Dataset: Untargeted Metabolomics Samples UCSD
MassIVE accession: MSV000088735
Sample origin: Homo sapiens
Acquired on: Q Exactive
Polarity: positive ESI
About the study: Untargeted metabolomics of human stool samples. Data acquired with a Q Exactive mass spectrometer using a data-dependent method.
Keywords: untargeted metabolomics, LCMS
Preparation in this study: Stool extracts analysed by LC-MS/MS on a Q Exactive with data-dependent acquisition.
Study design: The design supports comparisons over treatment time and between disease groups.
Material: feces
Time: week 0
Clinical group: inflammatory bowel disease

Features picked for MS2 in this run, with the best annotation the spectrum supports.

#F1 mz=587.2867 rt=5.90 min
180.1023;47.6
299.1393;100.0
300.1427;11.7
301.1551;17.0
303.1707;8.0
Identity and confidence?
Ion C33H39N4O6+, likely [M+H]+ of C33H38N4O6; structure open. Likely class: Tetrapyrroles and derivatives. (p = 0.98).
Possible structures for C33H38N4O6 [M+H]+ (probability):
C=CC1=C(C)C(=Cc2[nH]c(Cc3[nH]c(CC4NC(=O)C(C)=C4C=C)c(C)c3CCC(=O)O)c(CCC(=O)O)c2C)NC1=O, p=0.44
not listed, p=0.56

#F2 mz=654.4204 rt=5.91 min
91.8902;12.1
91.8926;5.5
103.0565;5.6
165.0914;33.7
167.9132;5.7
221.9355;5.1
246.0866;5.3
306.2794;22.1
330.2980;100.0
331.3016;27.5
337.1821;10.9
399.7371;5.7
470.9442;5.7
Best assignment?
Not annotated.

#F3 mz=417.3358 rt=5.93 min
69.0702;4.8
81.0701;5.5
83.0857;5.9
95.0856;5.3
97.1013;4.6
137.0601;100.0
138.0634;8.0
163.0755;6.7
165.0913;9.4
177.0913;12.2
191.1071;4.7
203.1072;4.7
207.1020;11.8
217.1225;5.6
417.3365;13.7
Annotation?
Main product ions: 177.0913 C11H13O2+, 137.0601 C8H9O2+. The ion is C27H45O3+. (p = 0.99)

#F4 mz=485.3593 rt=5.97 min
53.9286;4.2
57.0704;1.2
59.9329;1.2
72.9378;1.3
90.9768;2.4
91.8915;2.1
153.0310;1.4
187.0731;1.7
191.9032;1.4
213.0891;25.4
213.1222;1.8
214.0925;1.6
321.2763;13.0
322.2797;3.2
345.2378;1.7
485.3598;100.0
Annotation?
Not annotated.

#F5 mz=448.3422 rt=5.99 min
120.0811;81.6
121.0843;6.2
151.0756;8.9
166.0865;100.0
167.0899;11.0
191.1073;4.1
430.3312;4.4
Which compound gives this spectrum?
Fragments: 166.0865 C9H12NO2+, 151.0756 C9H11O2+, 120.0811 C8H10N+. The ion is C27H46NO4+. Likely class: Carboxylic acids and derivatives. (p = 1.00)

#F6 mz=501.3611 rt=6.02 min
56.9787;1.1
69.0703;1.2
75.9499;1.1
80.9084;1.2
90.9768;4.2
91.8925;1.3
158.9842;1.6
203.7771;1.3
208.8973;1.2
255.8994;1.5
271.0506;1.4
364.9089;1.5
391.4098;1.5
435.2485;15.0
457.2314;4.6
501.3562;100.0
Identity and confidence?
No confident match or formula.

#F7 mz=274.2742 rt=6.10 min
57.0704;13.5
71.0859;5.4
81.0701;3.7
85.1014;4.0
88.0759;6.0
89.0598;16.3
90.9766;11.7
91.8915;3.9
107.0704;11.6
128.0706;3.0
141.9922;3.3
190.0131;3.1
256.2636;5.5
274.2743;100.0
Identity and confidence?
The ion is C16H36NO2+. (p = 1.00)

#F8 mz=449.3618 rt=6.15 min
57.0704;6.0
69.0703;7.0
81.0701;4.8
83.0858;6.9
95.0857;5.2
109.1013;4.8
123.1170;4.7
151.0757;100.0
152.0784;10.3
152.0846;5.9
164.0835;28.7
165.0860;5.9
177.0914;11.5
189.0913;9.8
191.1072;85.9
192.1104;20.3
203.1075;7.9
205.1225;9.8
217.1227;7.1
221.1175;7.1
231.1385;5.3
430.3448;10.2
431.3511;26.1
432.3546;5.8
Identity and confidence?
Assigned ions: 431.3511 C28H47O3+, 191.1072 C12H15O2+, 177.0914 C11H13O2+, 151.0757 C9H11O2+. Tentative composition C28H49O4+. (p = 0.56)

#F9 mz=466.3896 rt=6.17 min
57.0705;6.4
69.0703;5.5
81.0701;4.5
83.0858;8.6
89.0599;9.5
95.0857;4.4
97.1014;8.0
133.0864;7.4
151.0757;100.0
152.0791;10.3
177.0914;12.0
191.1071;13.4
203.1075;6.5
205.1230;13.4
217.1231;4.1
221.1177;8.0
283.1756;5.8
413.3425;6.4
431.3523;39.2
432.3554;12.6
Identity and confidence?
Ion C28H52NO4+, likely [M+NH4]+ of C28H48O4; structure open. Likely class: Prenol lipids. (p = 0.98)

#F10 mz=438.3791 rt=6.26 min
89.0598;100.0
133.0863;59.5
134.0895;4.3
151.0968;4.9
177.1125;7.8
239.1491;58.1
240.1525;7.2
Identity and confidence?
Main product ions: 239.1491 C10H23O6+, 151.0968 C6H15O4+. Ion C23H52NO6+, likely [M+NH4]+ of C23H48O6; structure open. Likely class: Organooxygen compounds. (p = 0.90).
Possible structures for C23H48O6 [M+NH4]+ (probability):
2-[2-[2-[2-(2-tridecoxyethoxy)ethoxy]ethoxy]ethoxy]ethanol, CCCCCCCCCCCCCOCCOCCOCCOCCOCCO, p=0.13
CCCCCCCCCCCC(C)OCCOCCOCCOCCOCCO (in silico), p=0.08
CCCCCCCC(CCCCC)OCCOCCOCCOCCOCCO, p=0.03
not listed, p=0.76

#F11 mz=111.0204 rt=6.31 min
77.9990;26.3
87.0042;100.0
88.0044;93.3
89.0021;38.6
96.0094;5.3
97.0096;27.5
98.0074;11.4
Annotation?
Unassigned.

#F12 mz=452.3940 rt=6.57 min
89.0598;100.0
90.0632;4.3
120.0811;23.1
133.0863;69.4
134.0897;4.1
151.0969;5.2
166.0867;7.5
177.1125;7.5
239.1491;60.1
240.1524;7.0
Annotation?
The ion is C24H54NO6+. Likely class: Organooxygen compounds. (p = 0.99)

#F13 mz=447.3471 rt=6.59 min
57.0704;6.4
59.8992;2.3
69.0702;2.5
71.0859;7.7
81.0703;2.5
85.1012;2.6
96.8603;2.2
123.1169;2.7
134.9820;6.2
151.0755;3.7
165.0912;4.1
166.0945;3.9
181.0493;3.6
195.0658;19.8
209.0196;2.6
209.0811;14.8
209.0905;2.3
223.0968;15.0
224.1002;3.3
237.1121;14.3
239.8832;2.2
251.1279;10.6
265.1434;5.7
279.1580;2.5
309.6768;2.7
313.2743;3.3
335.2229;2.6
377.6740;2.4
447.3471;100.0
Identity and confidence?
The ion is C28H47O4+. (p = 0.93).
Possible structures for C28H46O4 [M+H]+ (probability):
CCCCCCCCCCCCCCCCCC1CC(=O)c2c(O)c(C)c(O)c(C)c2O1, p=0.07
CCCCC=CCCCCCCCCCCCCCCCC1=C(O)C(=O)C(C)=C(O)C1=O, p=0.03
CCCCC=CCCCCCCCCCCCCCCCCC1=C(O)C(=O)C=C(O)C1=O (in silico), p=0.03
not listed, p=0.87

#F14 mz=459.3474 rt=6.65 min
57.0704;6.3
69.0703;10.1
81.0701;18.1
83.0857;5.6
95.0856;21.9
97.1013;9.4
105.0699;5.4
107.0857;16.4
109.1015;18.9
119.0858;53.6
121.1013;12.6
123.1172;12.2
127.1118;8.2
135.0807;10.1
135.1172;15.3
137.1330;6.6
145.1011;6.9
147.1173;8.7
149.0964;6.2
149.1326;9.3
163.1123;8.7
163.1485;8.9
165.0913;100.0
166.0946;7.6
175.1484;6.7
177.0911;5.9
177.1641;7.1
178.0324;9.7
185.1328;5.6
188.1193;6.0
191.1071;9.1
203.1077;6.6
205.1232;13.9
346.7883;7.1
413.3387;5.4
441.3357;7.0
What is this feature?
Peaks explained: 165.0913 C10H13O2+, 119.0858 C9H11+, 109.1015 C8H13+, 107.0857 C8H11+, 95.0856 C7H11+, 81.0701 C6H9+. The ion is C29H47O4+. Likely class: Prenol lipids. (p = 1.00)

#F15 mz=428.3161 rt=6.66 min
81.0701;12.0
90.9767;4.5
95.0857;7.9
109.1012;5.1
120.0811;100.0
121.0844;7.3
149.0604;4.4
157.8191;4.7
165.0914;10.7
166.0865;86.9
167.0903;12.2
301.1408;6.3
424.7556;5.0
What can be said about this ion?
Fragments: 166.0865 C9H12NO2+, 149.0604 C9H9O2+, 120.0811 C8H10N+, 109.1012 C8H13+, 95.0857 C7H11+, 81.0701 C6H9+. [M+H]+ of FA 18:2 amide of phenylalanine, C27H41NO3; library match, given at the level the spectrum supports. Belongs to N-acyl amide.
